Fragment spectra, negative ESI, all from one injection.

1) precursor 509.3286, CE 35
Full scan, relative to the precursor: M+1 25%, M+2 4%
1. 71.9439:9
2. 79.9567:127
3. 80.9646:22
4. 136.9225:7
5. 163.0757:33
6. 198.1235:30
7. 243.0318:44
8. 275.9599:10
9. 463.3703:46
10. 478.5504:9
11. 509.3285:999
Ion C29H49O5S-, likely [M-H]- of C29H50O5S; structure open. Likely class: Prenol lipids. (p = 0.94). Retention 176 s.
Peak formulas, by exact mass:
  509.3285 precursor
  243.0318 C10H11O5S-
  163.0757 C10H11O2-
  80.9646 HO3S-
Possible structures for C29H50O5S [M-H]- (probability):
  Cc1c(C)c2c(c(C)c1OS(=O)(=O)O)CCC(C)(CCCC(C)CCCC(C)CCCC(C)C)O2 (in silico): 0.18
  CCCC(CS(=O)(=O)O)Oc1c(C)c(C)c2c(c1C)CCC(C)(CCCC(C)CCCC(C)C)O2: 0.05
  not listed: 0.77

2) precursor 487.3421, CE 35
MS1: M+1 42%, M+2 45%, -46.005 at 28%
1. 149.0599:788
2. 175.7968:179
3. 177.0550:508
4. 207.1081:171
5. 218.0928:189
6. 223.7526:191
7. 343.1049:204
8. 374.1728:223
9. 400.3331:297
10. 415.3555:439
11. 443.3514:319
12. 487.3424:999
The ion is C30H47O5-. (p = 1.00). Retention 176 s.
Peak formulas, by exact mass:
  487.3424 precursor
  443.3514 C29H47O3- (CO2 lost)
  415.3555 C28H47O2- (C2O3 lost)
  177.0550 C10H9O3-
  149.0599 C9H9O2-

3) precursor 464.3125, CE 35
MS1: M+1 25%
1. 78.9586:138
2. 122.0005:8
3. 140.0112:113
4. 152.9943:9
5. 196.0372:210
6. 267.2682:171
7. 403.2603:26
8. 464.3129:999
The ion is C23H47NO6P-. Likely class: Glycerophospholipids. (p = 1.00). Retention 185 s.
Peak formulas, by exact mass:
  464.3129 precursor
  403.2603 C21H40O5P- (C2H7NO lost)
  267.2682 C18H35O-
  196.0372 C5H11NO5P-
  152.9943 C3H6O5P-
  140.0112 C2H7NO4P-
  78.9586 O3P-

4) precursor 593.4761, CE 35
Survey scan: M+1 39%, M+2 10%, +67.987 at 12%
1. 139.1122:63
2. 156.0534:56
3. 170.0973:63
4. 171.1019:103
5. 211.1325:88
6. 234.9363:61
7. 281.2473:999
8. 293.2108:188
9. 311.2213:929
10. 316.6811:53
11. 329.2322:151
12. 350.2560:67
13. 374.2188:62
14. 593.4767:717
The ion is C36H65O6-. (p = 1.00). Retention 196 s.
Peak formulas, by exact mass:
  593.4767 precursor
  329.2322 C18H33O5-
  311.2213 C18H31O4-
  293.2108 C18H29O3-
  281.2473 C18H33O2-
  211.1325 C12H19O3-
  171.1019 C9H15O3-
  139.1122 C9H15O-

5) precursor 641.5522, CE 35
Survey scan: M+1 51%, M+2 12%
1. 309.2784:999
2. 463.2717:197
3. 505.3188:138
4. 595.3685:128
Ion C42H73O4-, likely [M-H]- of C42H74O4; structure open. (p = 0.98). Retention 205 s.
Peak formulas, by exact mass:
  309.2784 C20H37O2-
Possible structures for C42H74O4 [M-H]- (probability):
  9-[(Z)-icos-11-enoyl]oxydocosa-10,13,16-trienoic acid, CCCCCC=CCC=CCC=CC(CCCCCCCC(=O)O)OC(=O)CCCCCCCCCC=CCCCCCCCC: 0.19
  CCC=CCC=CCC=CCC=CCCCCCCCCC(=O)OC(CCCCCCCCCCC)CCCCCCCC(=O)O: 0.05
  not listed: 0.76

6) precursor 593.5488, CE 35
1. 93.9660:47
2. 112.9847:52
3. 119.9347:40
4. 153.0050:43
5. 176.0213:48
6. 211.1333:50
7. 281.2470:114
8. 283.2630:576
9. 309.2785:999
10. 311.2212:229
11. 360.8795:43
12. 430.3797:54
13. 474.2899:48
The ion is C38H73O4-. Likely class: Fatty Acyls. (p = 0.93). Retention 206 s.
Peak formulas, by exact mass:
  311.2212 C18H31O4-
  309.2785 C20H37O2-
  283.2630 C18H35O2-
  281.2470 C18H33O2-
  211.1333 C12H19O3-

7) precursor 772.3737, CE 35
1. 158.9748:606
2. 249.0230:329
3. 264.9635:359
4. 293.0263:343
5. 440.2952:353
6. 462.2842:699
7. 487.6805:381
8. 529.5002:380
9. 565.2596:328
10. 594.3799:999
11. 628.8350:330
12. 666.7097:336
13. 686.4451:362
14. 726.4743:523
Unknown. Retention 223 s.

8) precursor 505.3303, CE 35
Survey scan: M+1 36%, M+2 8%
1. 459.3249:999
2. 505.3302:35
The ion is C33H45O4-. (p = 0.99). Retention 281 s.
Peak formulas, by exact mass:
  505.3302 precursor
  459.3249 C32H43O2- (CH2O2 lost)

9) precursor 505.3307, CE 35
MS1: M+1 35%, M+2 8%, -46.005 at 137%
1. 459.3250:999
The ion is C33H45O4-. (p = 0.99). Retention 318 s.
Peak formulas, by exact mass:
  459.3250 C32H43O2- (CH2O2 lost)

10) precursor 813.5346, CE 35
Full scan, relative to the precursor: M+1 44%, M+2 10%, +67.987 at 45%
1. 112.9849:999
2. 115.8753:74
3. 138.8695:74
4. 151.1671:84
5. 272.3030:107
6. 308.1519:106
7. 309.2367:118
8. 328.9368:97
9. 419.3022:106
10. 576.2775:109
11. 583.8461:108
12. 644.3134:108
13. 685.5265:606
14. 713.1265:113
The ion is C41H79N2NaO10P-. Another ion of the same compound would help confirm this. (p = 0.97). Retention 327 s.
Peak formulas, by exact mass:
  112.9849 C2H2NaO4-

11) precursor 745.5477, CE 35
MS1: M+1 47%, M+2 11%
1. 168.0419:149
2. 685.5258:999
[M+HCOO]- of SM 34:2;O2, C39H77N2O6P. (p = 0.98). Retention 333 s.
Peak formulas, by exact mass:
  685.5258 C38H74N2O6P- (C2H4O2 lost)
  168.0419 C4H11NO4P-

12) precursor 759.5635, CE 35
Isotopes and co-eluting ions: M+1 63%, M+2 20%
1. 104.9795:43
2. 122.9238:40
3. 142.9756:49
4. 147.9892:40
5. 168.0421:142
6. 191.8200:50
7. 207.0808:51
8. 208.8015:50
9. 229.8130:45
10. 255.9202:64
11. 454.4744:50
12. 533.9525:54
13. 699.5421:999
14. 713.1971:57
[M+HCOO]- of SM 35:2;O2, C40H79N2O6P (rule-based lipid annotation). Only the total of carbons and double bonds is known. Retention 364 s.
Peak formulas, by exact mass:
  699.5421 C39H76N2O6P- (C2H4O2 lost)
  207.0808 C15H11O-
  168.0421 C4H11NO4P-
  142.9756 CH4O6P-

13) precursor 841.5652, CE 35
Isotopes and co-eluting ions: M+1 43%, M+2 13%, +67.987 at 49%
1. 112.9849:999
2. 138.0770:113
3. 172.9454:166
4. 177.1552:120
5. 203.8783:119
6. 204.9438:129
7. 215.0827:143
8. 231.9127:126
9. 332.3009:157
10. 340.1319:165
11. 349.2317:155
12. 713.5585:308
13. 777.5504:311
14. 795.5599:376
The ion is C43H83N2NaO10P-. Another ion of the same compound would help confirm this. (p = 0.95). Retention 395 s.
Peak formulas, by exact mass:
  795.5599 C42H81N2NaO8P- (CH2O2 lost)
  777.5504 C42H79N2NaO7P- (CH2O2 + H2O lost)
  138.0770 C4H12NO4-
  112.9849 C2H2NaO4-

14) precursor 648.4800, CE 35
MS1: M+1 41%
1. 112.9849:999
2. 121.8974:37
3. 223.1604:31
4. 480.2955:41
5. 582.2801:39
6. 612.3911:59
The ion is C36H67NNaO7-. Another ion of the same compound would help confirm this. (p = 0.97). Retention 412 s.
Peak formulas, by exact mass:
  480.2955 C24H43NNaO7-
  112.9849 C2H2NaO4-

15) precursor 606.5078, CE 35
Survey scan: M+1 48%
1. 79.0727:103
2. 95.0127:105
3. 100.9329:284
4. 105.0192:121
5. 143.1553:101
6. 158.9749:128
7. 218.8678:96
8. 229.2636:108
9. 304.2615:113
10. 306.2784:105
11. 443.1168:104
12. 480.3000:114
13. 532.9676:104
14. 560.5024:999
The ion is C37H68NO5-. (p = 0.99). Retention 425 s.
Peak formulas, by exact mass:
  560.5024 C36H66NO3- (CH2O2 lost)
  306.2784 C20H36NO-
  304.2615 C20H34NO-
  105.0192 C3H5O4-
  95.0127 C5H3O2-

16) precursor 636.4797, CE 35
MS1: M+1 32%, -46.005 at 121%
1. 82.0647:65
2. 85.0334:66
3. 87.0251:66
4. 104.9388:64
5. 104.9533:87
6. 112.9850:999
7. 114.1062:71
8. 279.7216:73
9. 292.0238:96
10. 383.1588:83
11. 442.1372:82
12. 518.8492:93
The ion is C35H67NNaO7-. Another ion of the same compound would help confirm this. (p = 0.98). Retention 438 s.
Peak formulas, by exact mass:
  112.9850 C2H2NaO4-

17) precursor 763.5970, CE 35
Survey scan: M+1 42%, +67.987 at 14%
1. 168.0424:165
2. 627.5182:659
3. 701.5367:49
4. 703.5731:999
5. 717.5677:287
Fragments are those of a sphingomyelin. Mass fits SM 35:0;O2, C40H83N2O6P, as [M+HCOO]-. Sum composition; the individual chains are not resolved. Retention 439 s.
Peak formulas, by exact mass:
  703.5731 C39H80N2O6P- (C2H4O2 lost)
  168.0424 C4H11NO4P-

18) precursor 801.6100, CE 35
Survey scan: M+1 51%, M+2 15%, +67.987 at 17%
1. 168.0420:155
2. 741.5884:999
Ion C44H86N2O8P-, likely [M+HCOO]- of C43H85N2O6P; structure open. Likely class: Sphingolipids. (p = 0.99). Retention 454 s.
Peak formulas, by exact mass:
  741.5884 C42H82N2O6P- (C2H4O2 lost)
  168.0420 C4H11NO4P-

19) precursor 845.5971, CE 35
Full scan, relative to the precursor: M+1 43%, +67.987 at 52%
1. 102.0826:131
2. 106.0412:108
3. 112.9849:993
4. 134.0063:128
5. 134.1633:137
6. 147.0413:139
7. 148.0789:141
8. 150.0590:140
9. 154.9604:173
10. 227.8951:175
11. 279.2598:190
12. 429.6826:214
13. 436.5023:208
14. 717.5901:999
The ion is C43H87N2NaO10P-. Another ion of the same compound would help confirm this. (p = 0.95). Retention 466 s.
Peak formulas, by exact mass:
  134.0063 CH5NNaO5-
  112.9849 C2H2NaO4-

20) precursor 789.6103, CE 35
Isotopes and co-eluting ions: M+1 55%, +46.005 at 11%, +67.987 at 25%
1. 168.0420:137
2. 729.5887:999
Fragments are those of a sphingomyelin. Mass fits SM 37:1;O2, C42H85N2O6P, as [M+HCOO]-. Sum composition; the individual chains are not resolved. Retention 476 s.
Peak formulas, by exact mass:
  729.5887 C41H82N2O6P- (C2H4O2 lost)
  168.0420 C4H11NO4P-

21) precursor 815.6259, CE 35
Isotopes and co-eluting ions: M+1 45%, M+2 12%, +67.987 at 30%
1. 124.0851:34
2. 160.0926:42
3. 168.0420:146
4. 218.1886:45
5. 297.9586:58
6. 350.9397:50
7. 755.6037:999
[M+HCOO]- of SM 39:2;O2, C44H87N2O6P (rule-based lipid annotation). Sum composition; the individual chains are not resolved. Retention 480 s.
Peak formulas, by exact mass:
  755.6037 C43H84N2O6P- (C2H4O2 lost)
  168.0420 C4H11NO4P-

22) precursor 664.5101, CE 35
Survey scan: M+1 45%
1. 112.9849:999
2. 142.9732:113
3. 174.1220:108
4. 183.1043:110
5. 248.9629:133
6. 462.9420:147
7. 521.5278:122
The ion is C37H71NNaO7-. Another ion of the same compound would help confirm this. (p = 0.97). Retention 489 s.
Peak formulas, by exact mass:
  521.5278 C35H69O2-
  112.9849 C2H2NaO4-

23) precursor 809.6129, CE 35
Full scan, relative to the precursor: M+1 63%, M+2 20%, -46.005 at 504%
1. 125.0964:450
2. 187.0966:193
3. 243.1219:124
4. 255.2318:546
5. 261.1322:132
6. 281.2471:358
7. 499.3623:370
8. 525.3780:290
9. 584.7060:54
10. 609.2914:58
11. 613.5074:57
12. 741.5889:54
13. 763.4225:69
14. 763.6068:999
The ion is C47H85O10-. Likely class: Glycerolipids. (p = 1.00). Retention 508 s.
Peak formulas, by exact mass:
  763.6068 C46H83O8- (CH2O2 lost)
  741.5889 C43H81O9- (C4H4O lost)
  613.5074 C36H69O7-
  525.3780 C30H53O7-
  499.3623 C28H51O7-
  281.2471 C18H33O2-
  261.1322 C12H21O6-
  255.2318 C16H31O2-
  243.1219 C12H19O5-
  187.0966 C9H15O4-
  125.0964 C8H13O-

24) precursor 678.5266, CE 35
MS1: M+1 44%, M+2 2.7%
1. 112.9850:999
The ion is C38H73NNaO7-. Another ion of the same compound would help confirm this. (p = 0.98). Retention 515 s.
Peak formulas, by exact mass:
  112.9850 C2H2NaO4-

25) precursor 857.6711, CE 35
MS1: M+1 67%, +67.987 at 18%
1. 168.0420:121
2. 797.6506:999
Lipid: SM 42:2;O2 (C47H93N2O6P, [M+HCOO]-). Only the total of carbons and double bonds is known. Retention 517 s.
Peak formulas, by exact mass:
  797.6506 C46H90N2O6P- (C2H4O2 lost)
  168.0420 C4H11NO4P-

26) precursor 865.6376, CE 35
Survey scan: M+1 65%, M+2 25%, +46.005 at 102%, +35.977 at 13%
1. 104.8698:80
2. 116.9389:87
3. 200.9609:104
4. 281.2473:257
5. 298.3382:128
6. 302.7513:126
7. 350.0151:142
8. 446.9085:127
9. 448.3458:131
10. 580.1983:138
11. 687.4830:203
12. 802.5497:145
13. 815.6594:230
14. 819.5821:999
The ion is C47H91N2NaO8P-. Another ion of the same compound would help confirm this. (p = 0.96). Retention 520 s.
Peak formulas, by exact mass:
  819.5821 C46H85NaO8P- (CH6N2 lost)

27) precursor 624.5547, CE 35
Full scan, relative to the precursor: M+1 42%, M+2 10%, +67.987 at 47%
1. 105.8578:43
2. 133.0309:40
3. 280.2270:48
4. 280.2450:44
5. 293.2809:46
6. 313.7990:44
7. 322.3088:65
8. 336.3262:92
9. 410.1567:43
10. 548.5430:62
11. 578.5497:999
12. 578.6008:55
The ion is C38H74NO5-. Likely class: Sphingolipids. (p = 1.00). Retention 538 s.
Peak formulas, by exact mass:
  578.5497 C37H72NO3- (CH2O2 lost)
  548.5430 C36H70NO2- (C2H4O3 lost)
  336.3262 C22H42NO-
  322.3088 C21H40NO-
  280.2270 C17H30NO2-

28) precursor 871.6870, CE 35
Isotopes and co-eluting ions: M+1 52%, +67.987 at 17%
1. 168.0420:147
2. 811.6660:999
SM 43:2;O2, C48H95N2O6P, [M+HCOO]-; sphingomyelin by its class-specific fragments. Only the total of carbons and double bonds is known. Retention 551 s.
Peak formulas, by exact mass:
  811.6660 C47H92N2O6P- (C2H4O2 lost)
  168.0420 C4H11NO4P-

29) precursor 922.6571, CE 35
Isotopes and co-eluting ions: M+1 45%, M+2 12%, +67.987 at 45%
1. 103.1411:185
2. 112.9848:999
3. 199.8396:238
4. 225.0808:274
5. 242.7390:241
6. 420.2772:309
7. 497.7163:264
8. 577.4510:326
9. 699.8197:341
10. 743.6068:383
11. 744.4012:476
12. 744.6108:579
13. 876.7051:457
The ion is C50H93NNaO12-. Another ion of the same compound would help confirm this. (p = 0.98). Retention 553 s.
Peak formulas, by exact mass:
  743.6068 C43H83O9-
  112.9848 C2H2NaO4-

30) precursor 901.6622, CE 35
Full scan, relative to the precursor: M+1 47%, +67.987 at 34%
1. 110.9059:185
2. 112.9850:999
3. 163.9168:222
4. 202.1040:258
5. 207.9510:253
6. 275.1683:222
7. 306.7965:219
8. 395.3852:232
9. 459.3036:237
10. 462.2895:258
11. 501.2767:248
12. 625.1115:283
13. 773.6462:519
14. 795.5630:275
The ion is C47H95N2NaO10P-. Another ion of the same compound would help confirm this. (p = 0.93). Retention 555 s.
Peak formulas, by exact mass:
  395.3852 C26H51O2-
  202.1040 C7H17NNaO4-
  112.9850 C2H2NaO4-

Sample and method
Organism: Homo sapiens
Acquired on: Obitrap ID-X Tribrid
Decomposition stage: Fresh
Material: tibial bone
Method: HILIC, negative ESI, metabolomics
Clinical group: deceased body donor
Time: 2-10 days (fresh, pre-placement)
Dataset: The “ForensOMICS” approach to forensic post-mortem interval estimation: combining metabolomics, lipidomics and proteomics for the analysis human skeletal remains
